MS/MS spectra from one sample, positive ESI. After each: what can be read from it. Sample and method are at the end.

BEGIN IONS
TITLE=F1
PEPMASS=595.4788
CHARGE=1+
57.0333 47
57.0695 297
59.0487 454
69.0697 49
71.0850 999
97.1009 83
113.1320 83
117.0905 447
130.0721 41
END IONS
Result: Likely formula C32H66O9 ([M+H]+, ion C32H67O9+). Likely class: Organooxygen compounds. (p = 0.81). Retention 10.9 min.
Ranked candidates for C32H66O9 [M+H]+: 0.10 CCCCCCCCOCC(C)OCC(C)OCC(C)OCC(C)OCC(C)OCC(C)OCC(C)OCC(C)O (in silico); 0.90 other
Peaks: 57.0333 C3H5O+; 57.0695 C4H9+; 59.0487 C3H7O+; 69.0697 C5H9+; 71.0850 C5H11+; 97.1009 C7H13+; 113.1320 C8H17+; 117.0905 C6H13O2+

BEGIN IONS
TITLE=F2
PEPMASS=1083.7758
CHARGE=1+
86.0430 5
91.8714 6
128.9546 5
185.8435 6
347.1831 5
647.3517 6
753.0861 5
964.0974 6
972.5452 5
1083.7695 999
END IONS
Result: Unassigned. Retention 11.5 min.

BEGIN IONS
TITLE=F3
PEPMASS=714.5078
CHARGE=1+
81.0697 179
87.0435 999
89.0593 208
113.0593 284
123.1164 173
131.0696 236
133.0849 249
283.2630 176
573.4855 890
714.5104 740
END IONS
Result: Level 3: PE 34:3 | C39H72NO8P | [M+H]+. Retention 11.6 min.
Peaks: 81.0697 C6H9+; 87.0435 C4H7O2+; 113.0593 C6H9O2+; 123.1164 C9H15+; 131.0696 C6H11O3+; 283.2630 C18H35O2+; 573.4855 C37H65O4+; 714.5104 precursor

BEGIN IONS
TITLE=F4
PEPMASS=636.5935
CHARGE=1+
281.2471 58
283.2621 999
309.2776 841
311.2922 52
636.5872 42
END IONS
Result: Best ion formula, uncertain: C40H78NO4+. Likely class: Fatty Acyls. (p = 0.87). Retention 11.7 min.
Peaks: 281.2471 C18H33O2+; 283.2621 C18H35O2+; 309.2776 C20H37O2+; 311.2922 C20H39O2+; 636.5872 precursor

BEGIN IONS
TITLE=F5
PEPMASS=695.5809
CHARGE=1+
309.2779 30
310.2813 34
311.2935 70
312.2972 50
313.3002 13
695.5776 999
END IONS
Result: Not annotated. Retention 12.3 min.

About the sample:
Source given for the study: environmental samples
Acquired on: LTQ Orbitrap Elite
Study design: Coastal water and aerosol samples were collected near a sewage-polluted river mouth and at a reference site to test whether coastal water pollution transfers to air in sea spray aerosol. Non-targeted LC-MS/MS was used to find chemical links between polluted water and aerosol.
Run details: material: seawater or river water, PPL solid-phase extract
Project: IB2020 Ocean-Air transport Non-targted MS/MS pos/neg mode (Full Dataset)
